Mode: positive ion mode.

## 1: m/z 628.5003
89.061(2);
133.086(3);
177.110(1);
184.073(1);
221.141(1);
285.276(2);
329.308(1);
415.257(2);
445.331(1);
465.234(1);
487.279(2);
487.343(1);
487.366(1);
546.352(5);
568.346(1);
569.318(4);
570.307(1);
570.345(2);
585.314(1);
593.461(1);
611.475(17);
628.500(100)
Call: Likely formula C32H66O10 ([M+NH4]+, ion C32H70NO10+). Class: Organooxygen compounds. Confidence 0.92. RT 2.4 min.
Chance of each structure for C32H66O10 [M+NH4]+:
- CCCCCCCCCCCCCCOCCOCCOCCOCCOCCOCCOCCOCCOCCO 0.52
- not listed 0.48
Annotated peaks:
- m/z 133.086 C6H13O3+
- m/z 415.257 C18H39O10+
- m/z 611.475 C32H67O10+ (NH3 lost)
- m/z 628.500 C32H70NO10+ (precursor)

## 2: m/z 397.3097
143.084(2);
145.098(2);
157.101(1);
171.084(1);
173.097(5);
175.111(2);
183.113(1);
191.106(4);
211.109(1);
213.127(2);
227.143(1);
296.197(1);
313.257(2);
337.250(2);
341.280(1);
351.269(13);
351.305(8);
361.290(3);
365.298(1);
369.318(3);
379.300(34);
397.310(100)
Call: The ion is C27H41O2+. Confidence 0.95. RT 2.4 min.
Annotated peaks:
- m/z 143.084 C11H11+
- m/z 173.097 C12H13O+
- m/z 175.111 C12H15O+
- m/z 191.106 C12H15O2+
- m/z 213.127 C15H17O+ (C12H24O lost)
- m/z 227.143 C16H19O+ (C11H22O lost)
- m/z 351.269 C25H35O+ (C2H6O lost)
- m/z 351.305 C26H39+ (CH2O2 lost)
- m/z 361.290 C27H37+ (2 H2O lost)
- m/z 369.318 C26H41O+ (CO lost)
- m/z 379.300 C27H39O+ (H2O lost)
- m/z 397.310 C27H41O2+ (precursor)

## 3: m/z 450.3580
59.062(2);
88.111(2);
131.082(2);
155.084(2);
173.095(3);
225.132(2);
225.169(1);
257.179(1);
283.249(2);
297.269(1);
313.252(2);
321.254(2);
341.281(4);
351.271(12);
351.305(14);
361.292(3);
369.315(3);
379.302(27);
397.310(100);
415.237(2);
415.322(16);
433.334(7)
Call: The ion is C27H48NO4+. Class: Steroids and steroid derivatives. Confidence 0.99. RT 2.5 min.
Annotated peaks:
- m/z 351.271 C25H35O+ (C2H13NO3 lost)
- m/z 351.305 C26H39+ (CH9NO4 lost)
- m/z 379.302 C27H39O+ (H9NO3 lost)
- m/z 397.310 C27H41O2+ (2 H2O + NH3 lost)
- m/z 415.322 C27H43O3+ (H2O + NH3 lost)
- m/z 433.334 C27H45O4+ (NH3 lost)

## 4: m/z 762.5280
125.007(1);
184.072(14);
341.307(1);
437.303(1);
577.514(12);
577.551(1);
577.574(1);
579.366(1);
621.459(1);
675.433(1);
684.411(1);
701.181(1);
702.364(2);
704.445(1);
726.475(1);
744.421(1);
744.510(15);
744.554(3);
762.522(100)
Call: Lipid: PS 34:1 (C40H76NO10P, [M+H]+). RT 2.7 min.
Annotated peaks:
- m/z 437.303 C22H46O6P+
- m/z 704.445 C36H67NO10P+ (C4H10 lost)
- m/z 762.522 C40H77NO10P+ (precursor)

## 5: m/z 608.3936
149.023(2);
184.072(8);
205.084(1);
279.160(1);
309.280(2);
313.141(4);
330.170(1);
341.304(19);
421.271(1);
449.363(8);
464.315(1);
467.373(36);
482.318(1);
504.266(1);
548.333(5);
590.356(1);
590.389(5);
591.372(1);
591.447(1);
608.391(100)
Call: The ion is C30H59NO9P+. Class: Glycerophospholipids. Confidence 0.91. RT 2.8 min.
Annotated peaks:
- m/z 149.023 C8H5O3+
- m/z 184.072 C5H15NO4P+
- m/z 309.280 C20H37O2+
- m/z 341.304 C21H41O3+
- m/z 449.363 C28H49O4+ (C2H10NO5P lost)
- m/z 467.373 C28H51O5+ (C2H8NO4P lost)
- m/z 548.333 C27H51NO8P+ (C3H8O lost)
- m/z 608.391 C30H59NO9P+ (precursor)

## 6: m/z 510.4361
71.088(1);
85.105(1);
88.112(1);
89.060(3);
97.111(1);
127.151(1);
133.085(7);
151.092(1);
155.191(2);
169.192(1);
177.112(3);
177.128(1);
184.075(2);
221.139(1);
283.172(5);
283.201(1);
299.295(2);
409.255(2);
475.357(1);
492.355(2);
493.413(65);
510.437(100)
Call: Likely formula C27H56O7 ([M+NH4]+, ion C27H60NO7+). Class: Organooxygen compounds. Confidence 0.96. RT 3.0 min.
Chance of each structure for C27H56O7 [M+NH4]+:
- CCCCCCCCCCCCCCCOCCOCCOCCOCCOCCOCCO 0.51
- not listed 0.49
Annotated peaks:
- m/z 493.413 C27H57O7+ (NH3 lost)
- m/z 510.437 C27H60NO7+ (precursor)

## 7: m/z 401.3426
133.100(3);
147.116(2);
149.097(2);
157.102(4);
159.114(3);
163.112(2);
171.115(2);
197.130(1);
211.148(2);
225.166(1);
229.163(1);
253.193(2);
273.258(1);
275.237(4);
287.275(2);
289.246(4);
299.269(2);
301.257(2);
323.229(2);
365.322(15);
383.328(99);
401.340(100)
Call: The ion is C27H45O2+. Class: Steroids and steroid derivatives. Confidence 1.00. RT 3.1 min.
Annotated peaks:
- m/z 365.322 C27H41+ (2 H2O lost)
- m/z 383.328 C27H43O+ (H2O lost)
- m/z 401.340 C27H45O2+ (precursor)

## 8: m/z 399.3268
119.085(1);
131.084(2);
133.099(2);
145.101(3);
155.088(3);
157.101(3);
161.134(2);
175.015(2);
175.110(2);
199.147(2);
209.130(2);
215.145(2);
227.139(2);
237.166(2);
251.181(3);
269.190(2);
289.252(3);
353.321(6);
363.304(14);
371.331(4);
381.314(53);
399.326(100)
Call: The ion is C27H43O2+. Class: Steroids and steroid derivatives. Confidence 0.99. RT 3.3 min.
Chance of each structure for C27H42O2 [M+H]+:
- CC(C)CCCC(C)C1CCC2C3=CC=C4CC(O)C5OC5C4(C)C3CCC21C 0.09
- C=C1C(=CC=C2CCCC3(C)C2CCC3C(C)CCCC(C)C)CC2(O)CC1O2 0.04
- CC(C)CCCC(C)C1CC=C2C3=C(CCC21C)C1(C)CCC(O)CC1CC3=O 0.03
- not listed 0.84
Annotated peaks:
- m/z 131.084 C10H11+
- m/z 145.101 C11H13+
- m/z 157.101 C12H13+
- m/z 289.252 C20H33O+ (C7H10O lost)
- m/z 353.321 C26H41+ (CH2O2 lost)
- m/z 363.304 C27H39+ (2 H2O lost)
- m/z 371.331 C26H43O+ (CO lost)
- m/z 381.314 C27H41O+ (H2O lost)
- m/z 399.326 C27H43O2+ (precursor)

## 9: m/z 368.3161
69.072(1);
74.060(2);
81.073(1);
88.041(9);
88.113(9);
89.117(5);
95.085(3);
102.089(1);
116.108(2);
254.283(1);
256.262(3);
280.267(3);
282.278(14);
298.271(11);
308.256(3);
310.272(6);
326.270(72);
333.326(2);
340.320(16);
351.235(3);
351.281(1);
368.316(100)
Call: The ion is C22H42NO3+. Confidence 0.98. RT 3.4 min.
Annotated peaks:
- m/z 88.113 C5H14N+
- m/z 256.262 C16H34NO+ (C6H8O2 lost)
- m/z 282.278 C18H36NO+ (C4H6O2 lost)
- m/z 298.271 C18H36NO2+ (C4H6O lost)
- m/z 310.272 C19H36NO2+ (C3H6O lost)
- m/z 326.270 C19H36NO3+ (C3H6 lost)
- m/z 340.320 C21H42NO2+ (CO lost)
- m/z 368.316 C22H42NO3+ (precursor)

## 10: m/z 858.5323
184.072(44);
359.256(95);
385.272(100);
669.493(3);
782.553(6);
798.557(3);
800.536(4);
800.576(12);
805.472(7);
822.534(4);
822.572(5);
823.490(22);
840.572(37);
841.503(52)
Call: The ion is C48H77NO10P+. Class: Glycerophospholipids. Confidence 0.99. RT 4.4 min.
Annotated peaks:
- m/z 184.072 C5H15NO4P+
- m/z 359.256 C23H35O3+
- m/z 823.490 C48H72O9P+ (H2O + NH3 lost)
- m/z 841.503 C48H74O10P+ (NH3 lost)

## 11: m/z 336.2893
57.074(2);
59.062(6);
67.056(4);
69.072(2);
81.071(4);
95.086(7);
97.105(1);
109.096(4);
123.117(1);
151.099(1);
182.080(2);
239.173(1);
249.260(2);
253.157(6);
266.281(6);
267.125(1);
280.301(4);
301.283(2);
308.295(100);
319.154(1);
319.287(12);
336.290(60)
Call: The ion is C21H38NO2+. Confidence 0.98. RT 4.4 min.
Annotated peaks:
- m/z 81.071 C6H9+
- m/z 95.086 C7H11+
- m/z 308.295 C20H38NO+ (CO lost)
- m/z 336.290 C21H38NO2+ (precursor)

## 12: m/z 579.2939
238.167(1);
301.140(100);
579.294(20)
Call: The ion is C32H44NaO8+. Confidence 0.91. RT 4.4 min.
Annotated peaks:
- m/z 301.140 C16H22NaO4+
- m/z 579.294 C32H44NaO8+ (precursor)

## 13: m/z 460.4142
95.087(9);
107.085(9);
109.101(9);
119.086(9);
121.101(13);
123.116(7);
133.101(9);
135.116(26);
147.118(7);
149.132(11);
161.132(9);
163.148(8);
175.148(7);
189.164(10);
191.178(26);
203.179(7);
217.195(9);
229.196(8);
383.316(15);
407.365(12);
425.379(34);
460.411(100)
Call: Likely formula C30H50O2 ([M+NH4]+, ion C30H54NO2+). Class: Prenol lipids. Confidence 0.97. RT 4.6 min.
Chance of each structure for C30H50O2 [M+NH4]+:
- diepoxysqualene, CC(=CCCC=C(C)CCC=C(C)CCC1OC1(C)C)CCC=C(C)CCC1OC1(C)C 0.21
- CC(=CCCC=C(C)CCC1OC1(C)C)CCC=C(C)CCC=C(C)CCC1OC1(C)C 0.04
- Lup-20(29)-ene-2alpha,3beta-diol, C=C(C)C1CCC2(C)CCC3(C)C(CCC4C5(C)CC(O)C(O)C(C)(C)C5CCC43C)C12 0.03
- not listed 0.72
Annotated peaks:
- m/z 95.087 C7H11+
- m/z 107.085 C8H11+
- m/z 109.101 C8H13+
- m/z 119.086 C9H11+
- m/z 121.101 C9H13+
- m/z 123.116 C9H15+
- m/z 133.101 C10H13+
- m/z 135.116 C10H15+
- m/z 149.132 C11H17+
- m/z 161.132 C12H17+
- m/z 163.148 C12H19+
- m/z 175.148 C13H19+
- m/z 189.164 C14H21+
- m/z 191.178 C14H23+
- m/z 203.179 C15H23+
- m/z 217.195 C16H25+
- m/z 229.196 C17H25+
- m/z 407.365 C30H47+ (2 H2O + NH3 lost)
- m/z 425.379 C30H49O+ (H2O + NH3 lost)
- m/z 460.411 C30H54NO2+ (precursor)

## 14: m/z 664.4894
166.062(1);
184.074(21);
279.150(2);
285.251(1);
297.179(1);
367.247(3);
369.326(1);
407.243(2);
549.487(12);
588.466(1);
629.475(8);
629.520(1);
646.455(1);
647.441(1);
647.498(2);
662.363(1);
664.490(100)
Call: phosphatidylcholine; PC 27:0; C35H70NO8P; [M+H]+. RT 4.8 min.
Annotated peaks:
- m/z 184.074 C5H15NO4P+
- m/z 664.490 C35H71NO8P+ (precursor)

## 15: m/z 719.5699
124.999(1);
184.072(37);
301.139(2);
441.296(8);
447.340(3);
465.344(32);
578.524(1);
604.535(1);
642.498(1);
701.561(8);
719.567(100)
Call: Likely formula C39H79N2O7P ([M+H]+, ion C39H80N2O7P+). Confidence 0.91. RT 4.8 min.
Annotated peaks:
- m/z 184.072 C5H15NO4P+
- m/z 441.296 C21H46O7P+
- m/z 465.344 C23H50N2O5P+
- m/z 701.561 C39H78N2O6P+ (H2O lost)
- m/z 719.567 C39H80N2O7P+ (precursor)

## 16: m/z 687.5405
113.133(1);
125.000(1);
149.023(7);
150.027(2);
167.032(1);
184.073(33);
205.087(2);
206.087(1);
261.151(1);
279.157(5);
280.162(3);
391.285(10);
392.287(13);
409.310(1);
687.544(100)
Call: Lipid: SM 33:2;O2 (C38H75N2O6P, [M+H]+). Sum composition; the individual chains are not resolved. RT 4.8 min.
Annotated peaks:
- m/z 149.023 C8H5O3+
- m/z 184.073 C5H15NO4P+
- m/z 205.087 C12H13O3+
- m/z 687.544 C38H76N2O6P+ (precursor)

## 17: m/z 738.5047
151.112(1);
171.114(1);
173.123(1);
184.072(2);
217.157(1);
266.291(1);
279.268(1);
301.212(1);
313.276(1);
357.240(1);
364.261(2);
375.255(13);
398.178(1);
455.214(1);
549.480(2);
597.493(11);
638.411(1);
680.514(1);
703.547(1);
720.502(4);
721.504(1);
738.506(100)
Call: The ion is C41H73NO8P+. Class: Glycerophospholipids. Confidence 0.96. RT 4.9 min.
Annotated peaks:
- m/z 151.112 C10H15O+
- m/z 217.157 C15H21O+
- m/z 279.268 C19H35O+
- m/z 375.255 C23H35O4+
- m/z 720.502 C41H71NO7P+ (H2O lost)
- m/z 738.506 C41H73NO8P+ (precursor)

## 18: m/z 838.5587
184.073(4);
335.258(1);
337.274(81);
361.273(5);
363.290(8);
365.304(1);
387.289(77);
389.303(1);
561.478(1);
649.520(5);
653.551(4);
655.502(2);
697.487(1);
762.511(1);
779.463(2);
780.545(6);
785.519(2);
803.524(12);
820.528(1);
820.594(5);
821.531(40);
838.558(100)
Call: The ion is C46H81NO10P+. Class: Glycerophospholipids. Confidence 0.98. RT 4.9 min.
Annotated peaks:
- m/z 184.073 C5H15NO4P+
- m/z 337.274 C21H37O3+
- m/z 361.273 C23H37O3+
- m/z 363.290 C23H39O3+
- m/z 387.289 C25H39O3+
- m/z 803.524 C46H76O9P+ (H2O + NH3 lost)
- m/z 821.531 C46H78O10P+ (NH3 lost)
- m/z 838.558 C46H81NO10P+ (precursor)

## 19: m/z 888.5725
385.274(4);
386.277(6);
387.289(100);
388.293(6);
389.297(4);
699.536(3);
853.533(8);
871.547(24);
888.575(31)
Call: Likely formula C50H79O10P ([M+NH4]+, ion C50H83NO10P+). Class: Glycerophospholipids. Confidence 0.93. RT 5.0 min.
Annotated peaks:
- m/z 387.289 C25H39O3+
- m/z 853.533 C50H78O9P+ (H2O + NH3 lost)
- m/z 871.547 C50H80O10P+ (NH3 lost)
- m/z 888.575 C50H83NO10P+ (precursor)

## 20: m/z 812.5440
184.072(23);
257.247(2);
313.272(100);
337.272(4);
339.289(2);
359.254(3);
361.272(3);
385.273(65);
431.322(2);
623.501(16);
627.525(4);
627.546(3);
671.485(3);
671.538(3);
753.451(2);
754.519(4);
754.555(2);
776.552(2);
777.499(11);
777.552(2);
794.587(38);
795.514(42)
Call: The ion is C44H79NO10P+. Class: Glycerophospholipids. Confidence 0.99. RT 5.1 min.
Annotated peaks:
- m/z 184.072 C5H15NO4P+
- m/z 313.272 C19H37O3+
- m/z 337.272 C21H37O3+
- m/z 795.514 C44H76O10P+ (NH3 lost)

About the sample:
Sample origin: Mus musculus
This injection: genotype: RAGE knockout; material: macrophages; method: QTOF positive mode
Project: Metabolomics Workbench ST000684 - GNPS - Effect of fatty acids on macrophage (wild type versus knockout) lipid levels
